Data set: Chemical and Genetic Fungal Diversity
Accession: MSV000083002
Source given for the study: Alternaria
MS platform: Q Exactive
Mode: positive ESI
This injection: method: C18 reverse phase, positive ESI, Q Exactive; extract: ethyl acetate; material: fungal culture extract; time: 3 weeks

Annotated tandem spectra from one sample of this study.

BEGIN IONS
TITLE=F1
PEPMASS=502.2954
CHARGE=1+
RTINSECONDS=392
502.2952 100 C32H40NO4+ precursor
484.2849 4 C32H38NO3+
456.2896 6 C31H38NO2+
269.2263 3 C20H29+
267.2106 4 C20H27+
267.1745 6 C19H23O+
255.2107 4 C19H27+
232.0970 3 C13H14NO3+
216.1019 2 C13H14NO2+
202.0863 6 C12H12NO2+
188.0707 5 C11H10NO2+
187.1482 3 C14H19+
185.1326 3 C14H17+
173.1326 2 C13H17+
171.1167 3 C13H15+
161.1325 12 C12H17+
159.1169 3 C12H15+
147.1169 3 C11H15+
145.1012 2 C11H13+
133.1012 5 C10H13+
126.0550 3 C6H8NO2+
123.1168 3 C9H15+
121.1012 3 C9H13+
119.0856 7 C9H11+
109.1012 2 C8H13+
107.0855 2 C8H11+
107.0492 25 C7H7O+
95.0855 3 C7H11+
END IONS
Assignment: Composition C32H40NO4+; not identified further.

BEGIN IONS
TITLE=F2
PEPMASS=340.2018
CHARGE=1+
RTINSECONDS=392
340.2008 10 C20H26N3O2+ precursor
324.1782 11
323.1752 81 C20H23N2O2+
297.1961 53 C19H25N2O+
296.1836 12
295.1805 96 C19H23N2O+
268.1894 12
267.1856 100 C18H23N2+
236.2009 47
222.1601 10 C12H20N3O+
195.1493 11 C11H19N2O+
178.1227 16 C11H16NO+
150.1275 12 C10H16N+
124.1122 16 C8H14N+
122.0965 13 C8H12N+
119.0492 9 C8H7O+
116.0495 85 C8H6N+
109.1012 13 C8H13+
107.0856 11 C8H11+
97.1012 12 C7H13+
95.0855 20 C7H11+
93.0699 9 C7H9+
91.0542 23 C7H7+
83.0855 13 C6H11+
81.0699 37 C6H9+
69.0700 18 C5H9+
67.0544 16 C5H7+
55.0546 13 C4H7+
END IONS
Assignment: Best ion formula, uncertain: C20H26N3O2+.

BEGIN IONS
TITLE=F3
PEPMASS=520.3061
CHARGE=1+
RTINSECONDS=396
520.3057 45 C32H42NO5+ precursor
503.2924 22
502.2953 100 C32H40NO4+
486.2729 5
485.2690 33 C32H37O4+
484.2850 16 C32H38NO3+
457.2740 19 C31H37O3+
456.2898 7 C31H38NO2+
441.2791 7 C31H37O2+
429.2790 7 C30H37O2+
396.2519 5
334.2284 7
323.2369 19 C23H31O+
321.2206 6 C23H29O+
269.2265 12 C20H29+
267.1746 7 C19H23O+
255.2107 5 C19H27+
243.2106 6 C18H27+
161.1325 15 C12H17+
161.0961 8 C11H13O+
149.0598 6 C9H9O2+
140.0342 8 C6H6NO3+
137.1326 6 C10H17+
133.1011 6 C10H13+
123.1168 7 C9H15+
119.0855 7 C9H11+
107.0855 5 C8H11+
107.0492 61 C7H7O+
END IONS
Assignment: Composition C32H42NO5+; not identified further.

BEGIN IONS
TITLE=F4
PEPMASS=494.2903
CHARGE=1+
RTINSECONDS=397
494.2903 31 C30H40NO5+ precursor
477.2769 14
476.2795 60 C30H38NO4+
459.2533 26 C30H35O4+
458.2691 22 C30H36NO3+
441.2429 8 C30H33O3+
440.2583 10 C30H34NO2+
334.2165 8 C23H28NO+
305.1897 9 C22H25O+
287.2010 18 C19H27O2+
270.1938 6
269.1900 47 C19H25O+
267.1744 10 C19H23O+
263.1793 6 C20H23+
251.1794 17 C19H23+
243.2108 25 C18H27+
241.1951 12 C18H25+
191.0703 8 C11H11O3+
188.0706 5 C11H10NO2+
187.1482 5 C14H19+
171.1168 6 C13H15+
161.1325 11 C12H17+
157.1012 6 C12H13+
149.0598 7 C9H9O2+
133.1013 6 C10H13+
119.0856 5 C9H11+
107.0492 100 C7H7O+
83.0855 6 C6H11+
END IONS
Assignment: Composition C30H40NO5+; not identified further.

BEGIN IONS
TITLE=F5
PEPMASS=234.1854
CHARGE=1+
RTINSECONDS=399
234.1854 100 C15H24NO+ precursor
206.1906 10 C14H24N+
203.1068 5
189.1276 7 C13H17O+
185.0962 5
179.1068 13
175.1118 9 C12H15O+
167.1431 9 C11H19O+
159.1170 8 C12H15+
157.1013 7 C12H13+
149.1326 7 C11H17+
147.1169 8 C11H15+
109.1013 8 C8H13+
107.0856 7 C8H11+
97.1012 6 C7H13+
96.0444 16 C5H6NO+
95.0856 9 C7H11+
94.0653 5 C6H8N+
94.0288 14 C5H4NO+
93.0700 6 C7H9+
83.0856 15 C6H11+
81.0700 7 C6H9+
80.0495 13 C5H6N+
70.0652 10 C4H8N+
69.0700 13 C5H9+
68.0496 74 C4H6N+
57.0702 10 C4H9+
55.0546 6 C4H7+
END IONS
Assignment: Composition C15H24NO+; not identified further.

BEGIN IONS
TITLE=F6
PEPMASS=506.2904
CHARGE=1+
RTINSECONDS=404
506.2886 19 C31H40NO5+ precursor
488.2802 19 C31H38NO4+
271.2059 12 C19H27O+
270.1937 11
269.1902 91 C19H25O+
267.1746 14 C19H23O+
244.2152 13
243.2109 100 C18H27+
241.1952 10 C18H25+
234.0763 9 C12H12NO4+
203.0705 18 C12H11O3+
202.0865 15 C12H12NO2+
187.1483 45 C14H19+
173.1327 27 C13H17+
161.1326 30 C12H17+
159.1169 10 C12H15+
149.1326 10 C11H17+
147.1169 12 C11H15+
137.1327 10 C10H17+
133.1013 37 C10H13+
123.1169 20 C9H15+
121.1013 12 C9H13+
119.0856 47 C9H11+
109.1013 12 C8H13+
107.0856 10 C8H11+
107.0492 36 C7H7O+
95.0856 11 C7H11+
81.0700 10 C6H9+
END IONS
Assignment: Best ion formula, uncertain: C31H40NO5+. Another ion of the same compound would help confirm this.

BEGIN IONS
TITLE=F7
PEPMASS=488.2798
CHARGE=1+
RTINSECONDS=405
488.2798 100 C31H38NO4+ precursor
287.2006 8 C19H27O2+
270.1935 6
269.1901 62 C19H25O+
267.1745 7 C19H23O+
243.2108 8 C18H27+
241.1952 9 C18H25+
228.0656 5 C13H10NO3+
218.0812 8 C12H12NO3+
216.0657 5 C12H10NO3+
203.0705 6 C12H11O3+
202.0864 20 C12H12NO2+
187.1118 7 C13H15O+
185.1326 6 C14H17+
171.1168 8 C13H15+
163.0753 4 C10H11O2+
161.1325 11 C12H17+
159.1167 3 C12H15+
147.1171 4 C11H15+
145.1012 4 C11H13+
133.1013 11 C10H13+
126.0550 4 C6H8NO2+
123.1168 7 C9H15+
119.0856 35 C9H11+
112.0394 5 C5H6NO2+
109.1013 4 C8H13+
107.0492 30 C7H7O+
95.0856 4 C7H11+
END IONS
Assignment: Composition C31H38NO4+; not identified further. Possibly an in-source product of F6.

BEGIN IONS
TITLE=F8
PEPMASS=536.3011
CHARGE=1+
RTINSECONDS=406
536.2980 9 C32H42NO6+ precursor
519.2743 25 C32H39O6+
518.2891 8 C32H40NO5+
502.2959 10
269.1904 14 C19H25O+
267.1740 8 C19H23O+
243.2109 19 C18H27+
241.1952 6 C18H25+
230.0811 13 C13H12NO3+
202.0864 14 C12H12NO2+
187.1483 11 C14H19+
173.1326 9 C13H17+
171.1169 6 C13H15+
161.1325 27 C12H17+
159.1169 6 C12H15+
149.0598 7 C9H9O2+
147.1169 7 C11H15+
137.1327 8 C10H17+
135.1169 7 C10H15+
133.1013 22 C10H13+
123.1169 21 C9H15+
121.1013 10 C9H13+
119.0856 73 C9H11+
109.1013 10 C8H13+
107.0856 10 C8H11+
107.0492 100 C7H7O+
95.0856 10 C7H11+
81.0700 9 C6H9+
END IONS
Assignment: Composition C32H42NO6+; not identified further.
